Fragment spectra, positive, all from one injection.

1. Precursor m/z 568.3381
104.1067 380 C5H14NO+
124.9997 24
184.0730 999 C5H15NO4P+
258.1098 23
550.3290 81 C30H49NO6P+ (H2O lost)
568.3395 130 C30H51NO7P+ precursor
Fragments are those of a lysophosphatidylcholine. Mass fits LPC 22:6, C30H50NO7P, as [M+H]+. Elutes at 391 s.

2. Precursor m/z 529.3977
104.1067 458 C5H14NO+
184.0731 999 C9H12O4+•
258.1098 31
346.3332 34
511.3880 125 C32H51N2O3+ (H2O lost)
529.3986 291 C32H53N2O4+ precursor
The ion is best explained as C32H53N2O4+. Elutes at 461 s.

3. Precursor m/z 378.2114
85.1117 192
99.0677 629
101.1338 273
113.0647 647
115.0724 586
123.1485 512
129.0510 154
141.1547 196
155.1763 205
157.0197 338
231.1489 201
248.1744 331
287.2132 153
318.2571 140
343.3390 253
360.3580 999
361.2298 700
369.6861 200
Unassigned. Elutes at 378 s.

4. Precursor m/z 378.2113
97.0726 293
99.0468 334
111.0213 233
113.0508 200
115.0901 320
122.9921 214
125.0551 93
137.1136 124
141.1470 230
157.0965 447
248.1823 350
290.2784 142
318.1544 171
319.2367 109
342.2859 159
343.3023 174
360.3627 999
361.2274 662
No confident match or formula. Elutes at 596 s.

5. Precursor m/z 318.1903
95.0852 57 C7H11+
97.0644 436 C6H9O+
99.0436 999 C5H7O2+
101.0593 125 C5H9O2+
109.0645 69 C7H9O+
109.1009 38
111.0438 36
111.0800 47 C7H11O+
113.0596 112 C6H9O2+
115.0750 365 C6H11O2+
123.0800 75 C8H11O+ (C7H17NO5 lost)
125.0592 39
137.0956 59 C9H13O+ (C6H15NO5 lost)
141.0908 66 C8H13O2+ (C7H15NO4 lost)
145.0494 36
157.0856 418 C8H13O3+ (C7H15NO3 lost)
169.0854 64 C9H13O3+ (C6H15NO3 lost)
229.1422 41 C12H21O4+ (C3H7NO2 lost)
Ion formula C15H28NO6+; adduct and structure open. Estimated probability 0.98. Elutes at 433 s.

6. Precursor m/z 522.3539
104.1066 463 C5H14NO+
184.0730 999 C5H15NO4P+
258.1095 29
339.2887 32
504.3439 119 C26H51NO6P+ (H2O lost)
522.3546 247 C26H53NO7P+ precursor
LPC 18:1, C26H52NO7P, [M+H]+; lysophosphatidylcholine by its class-specific fragments. The chain is known only by its carbons and double bonds. Elutes at 475 s.

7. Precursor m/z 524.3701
104.1067 428 C5H14NO+
184.0731 999 C5H15NO4P+
258.1099 28
341.3049 32
506.3600 111 C26H53NO6P+ (H2O lost)
524.3698 249 C26H55NO7P+ precursor
LPC 18:0, C26H54NO7P, [M+H]+; lysophosphatidylcholine by its class-specific fragments. The spectrum gives chain length, not branching or attachment site. Elutes at 565 s.

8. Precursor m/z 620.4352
99.0437 51 C5H7O2+
121.0645 210 C8H9O+
123.0804 44 C8H11O+
131.0701 65 C6H11O3+
133.0857 999 C6H13O3+
147.0802 133 C10H11O+
149.0959 45 C10H13O+
165.0908 337 C10H13O2+
177.1118 246 C8H17O4+
191.1066 57 C12H15O2+
209.1170 118 C12H17O3+
221.1381 42 C10H21O5+
233.1895 471 C16H25O+
259.2043 65 C18H27O+
277.2156 913 C18H29O2+
321.2406 88 C20H33O3+
491.2855 53 C24H43O10+ (C8H19N lost)
603.4099 39
Ion C32H62NO10+, likely [M+NH4]+ of C32H58O10; structure open. Likely class: Benzene and substituted derivatives. Estimated probability 1.00. Elutes at 357 s.
Candidates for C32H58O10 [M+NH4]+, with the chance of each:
  44% Igepal CA, CC(C)(C)CC(C)(C)c1ccc(OCCOCCOCCOCCOCCOCCOCCOCCOCCO)cc1
  14% CCCCCCCCc1ccc(OCCOCCOCCOCCOCCOCCOCCOCCOCCO)cc1
  42% other

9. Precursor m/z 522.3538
104.1067 464 C5H14NO+
184.0730 999 C5H15NO4P+
258.1096 28
339.2884 30
504.3439 119 C26H51NO6P+ (H2O lost)
522.3547 235 C26H53NO7P+ precursor
lysophosphatidylcholine; LPC 18:1; C26H52NO7P; [M+H]+. Elutes at 485 s.

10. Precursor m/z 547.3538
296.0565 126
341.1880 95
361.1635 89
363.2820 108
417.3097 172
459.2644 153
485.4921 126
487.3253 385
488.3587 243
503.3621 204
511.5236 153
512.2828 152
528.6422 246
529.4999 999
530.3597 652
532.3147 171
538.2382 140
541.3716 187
Unassigned. Elutes at 368 s.

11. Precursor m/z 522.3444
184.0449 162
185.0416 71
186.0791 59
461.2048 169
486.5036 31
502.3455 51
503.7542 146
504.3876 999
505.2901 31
No annotation. Elutes at 422 s.

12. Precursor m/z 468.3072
104.1067 450 C5H14NO+
184.0732 999 C5H15NO4P+
258.1098 25
285.2420 38
450.2973 115 C22H45NO6P+ (H2O lost)
468.3078 262 C22H47NO7P+ precursor
[M+H]+ of LPC 14:0, C22H46NO7P (rule-based lipid annotation). Elutes at 383 s.

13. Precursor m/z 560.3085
104.1066 999 C5H14NO+
445.2018 34
501.2368 739 C23H43KO7P+ (C3H9N lost)
504.2755 47
560.3071 359 C26H52KNO7P+ precursor
[M+K]+ of LPC 18:1, C26H52NO7P. Estimated probability 0.94. Elutes at 473 s.

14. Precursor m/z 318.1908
95.0853 66 C7H11+
97.0643 480 C6H9O+
99.0436 999 C5H7O2+
101.0592 134 C5H9O2+
109.0645 61 C7H9O+
109.1012 42 C8H13+
111.0436 56 C6H7O2+
113.0596 94 C6H9O2+
115.0749 317 C6H11O2+
123.0803 66 C8H11O+ (C7H17NO5 lost)
125.0593 45 C7H9O2+ (C8H19NO4 lost)
127.0752 66 C7H11O2+ (C8H17NO4 lost)
137.0961 51 C9H13O+ (C6H15NO5 lost)
141.0907 93 C8H13O2+ (C7H15NO4 lost)
145.0490 51 C6H9O4+ (C9H19NO2 lost)
157.0855 490 C8H13O3+ (C7H15NO3 lost)
169.0850 55 C9H13O3+ (C6H15NO3 lost)
203.0908 36
Ion C15H28NO6+, likely [M+NH4]+ of C15H24O6; structure open. Estimated probability 0.93. Elutes at 444 s.

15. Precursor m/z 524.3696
104.1067 478 C5H14NO+
184.0731 999 C5H15NO4P+
258.1100 34
341.3049 37
506.3602 134 C26H53NO6P+ (H2O lost)
524.3703 300 C26H55NO7P+ precursor
Lipid: LPC 18:0 (C26H54NO7P, [M+H]+). Branching and the place of the chain on the backbone are not determined. Elutes at 544 s.

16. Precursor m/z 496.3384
104.1067 477 C5H14NO+
184.0731 999 C5H15NO4P+
258.1096 26
313.2736 35
478.3284 110 C24H49NO6P+ (H2O lost)
496.3393 242 C24H51NO7P+ precursor
lysophosphatidylcholine; LPC 16:0; C24H50NO7P; [M+H]+. Elutes at 465 s.

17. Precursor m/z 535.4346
95.0852 76 C7H11+
111.0438 551 C6H7O2+
115.0751 187 C6H11O2+
143.0703 343 C7H11O3+
205.1585 75 C14H21O+
237.1847 82 C15H25O2+
263.2367 86 C18H31O+
359.2942 114 C24H39O2+ (C9H20O3 lost)
373.3109 77
391.3223 140
439.3926 88 C31H51O+ (C2H8O4 lost)
457.4034 423 C31H53O2+ (C2H6O3 lost)
467.3881 368 C32H51O2+ (CH8O3 lost)
485.3982 400 C32H53O3+ (CH6O2 lost)
499.4142 164 C33H55O3+ (2 H2O lost)
503.4084 93 C32H55O4+ (CH4O lost)
517.4248 502 C33H57O4+ (H2O lost)
535.4352 999 C33H59O5+ precursor
Best ion formula, uncertain: C33H59O5+. Estimated probability 0.75. Elutes at 578 s.

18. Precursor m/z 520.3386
104.1067 463 C5H14NO+
184.0730 999 C5H15NO4P+
258.1096 28
337.2734 29
502.3282 103 C26H49NO6P+ (H2O lost)
520.3390 217 C26H51NO7P+ precursor
Level 3: LPC 18:2 | C26H50NO7P | [M+H]+. Elutes at 423 s.

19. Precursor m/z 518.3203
104.1068 458 C5H14NO+
146.9819 110 C2H5NaO4P+
313.2740 62 C19H37O3+
459.2483 999 C21H41NaO7P+ (C3H9N lost)
460.2512 200
518.3220 95 C24H50NNaO7P+ precursor
[M+Na]+ of LPC 16:0, C24H50NO7P. Estimated probability 0.96. Elutes at 450 s.

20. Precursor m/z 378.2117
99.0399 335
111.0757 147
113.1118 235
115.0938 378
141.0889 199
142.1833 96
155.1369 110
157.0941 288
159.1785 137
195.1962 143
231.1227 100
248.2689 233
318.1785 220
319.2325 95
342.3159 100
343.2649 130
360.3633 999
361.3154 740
Not annotated. Elutes at 574 s.

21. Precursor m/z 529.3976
104.1066 487 C5H14NO+
184.0729 999 C9H12O4+•
258.1094 28
346.3325 30
511.3873 123 C32H51N2O3+ (H2O lost)
529.3978 270 C32H53N2O4+ precursor
Formula only (level 4): ion C32H53N2O4+; adduct uncertain. Elutes at 476 s.

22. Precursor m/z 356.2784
109.1010 35
110.1031 32
121.0645 557 C8H9O+
133.0859 216
139.0754 97 C8H11O2+
147.0802 34
165.0907 650 C10H13O2+ (C10H25NO2 lost)
183.1013 67 C10H15O3+ (C10H23NO lost)
198.0561 27
209.1161 65
226.2633 27
227.1274 999 C12H19O4+ (C8H19N lost)
317.9498 30
320.2556 33
352.7632 27
Ion formula C20H38NO4+; adduct and structure open. Estimated probability 1.00. Elutes at 389 s.

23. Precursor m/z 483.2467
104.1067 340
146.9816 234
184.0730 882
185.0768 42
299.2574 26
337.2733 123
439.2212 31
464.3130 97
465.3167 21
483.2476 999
Unknown. Elutes at 413 s.

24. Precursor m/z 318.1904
95.0849 62 C7H11+
97.0644 461 C6H9O+
99.0436 999 C5H7O2+
101.0593 131 C5H9O2+
109.0647 43 C7H9O+
111.0440 51 C6H7O2+
113.0591 91 C6H9O2+
115.0750 327 C6H11O2+
123.0800 90 C8H11O+ (C7H17NO5 lost)
125.0594 48 C7H9O2+ (C8H19NO4 lost)
127.0749 43 C7H11O2+ (C8H17NO4 lost)
137.0958 50 C9H13O+ (C6H15NO5 lost)
141.0908 87 C8H13O2+ (C7H15NO4 lost)
142.0986 34
145.0496 49 C6H9O4+ (C9H19NO2 lost)
157.0856 470 C8H13O3+ (C7H15NO3 lost)
165.0907 38
169.0866 51 C9H13O3+ (C6H15NO3 lost)
Ion C15H28NO6+, likely [M+NH4]+ of C15H24O6; structure open. Estimated probability 0.93. Elutes at 590 s.

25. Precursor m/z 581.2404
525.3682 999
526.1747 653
No annotation. Elutes at 480 s.

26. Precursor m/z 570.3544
104.1067 468 C5H14NO+
124.9997 22
184.0731 999 C5H15NO4P+
258.1098 25
511.2692 28
552.3447 102 C30H51NO6P+ (H2O lost)
570.3552 169 C30H53NO7P+ precursor
lysophosphatidylcholine; LPC 22:5; C30H52NO7P; [M+H]+. Elutes at 439 s.

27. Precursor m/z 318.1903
95.0852 90 C7H11+
97.0645 451 C6H9O+
99.0437 999 C5H7O2+
101.0594 155 C5H9O2+
109.0644 50 C7H9O+
109.1007 46 C8H13+
111.0441 50 C6H7O2+
111.0805 44 C7H11O+
113.0596 103 C6H9O2+
115.0751 362 C6H11O2+
123.0803 82 C8H11O+ (C7H17NO5 lost)
125.0593 55 C7H9O2+ (C8H19NO4 lost)
137.0956 43 C9H13O+ (C6H15NO5 lost)
141.0908 62 C8H13O2+ (C7H15NO4 lost)
145.0494 68 C6H9O4+ (C9H19NO2 lost)
157.0858 407 C8H13O3+ (C7H15NO3 lost)
167.1063 39
169.0862 61 C9H13O3+ (C6H15NO3 lost)
Ion formula C15H28NO6+; adduct and structure open. Estimated probability 0.98. Elutes at 566 s.

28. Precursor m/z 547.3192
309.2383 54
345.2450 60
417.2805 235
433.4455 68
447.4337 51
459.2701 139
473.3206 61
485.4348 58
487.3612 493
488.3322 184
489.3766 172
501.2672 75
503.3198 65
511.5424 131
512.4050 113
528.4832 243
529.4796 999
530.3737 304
Unknown. Elutes at 571 s.

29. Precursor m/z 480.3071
104.1067 362 C5H14NO+
124.9997 26
155.0102 42 C3H8O5P+
181.0257 113 C5H10O5P+
184.0730 125 C5H15NO4P+
216.0621 23
240.0991 164 C8H19NO5P+
265.2520 36
308.2942 72 C20H38NO+ (C3H9O6P lost)
339.2885 999 C21H39O3+ (C2H8NO4P lost)
Ion formula C23H47NO7P+; adduct and structure open. Likely class: Glycerophospholipids. Estimated probability 1.00. Elutes at 482 s.

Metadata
Sample origin: Homo sapiens
Mass spectrometer: LTQ Velos ETD
Clinical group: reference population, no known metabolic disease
Method: LC-MS/MS lipidomics positive mode
Material: blood plasma
Dataset: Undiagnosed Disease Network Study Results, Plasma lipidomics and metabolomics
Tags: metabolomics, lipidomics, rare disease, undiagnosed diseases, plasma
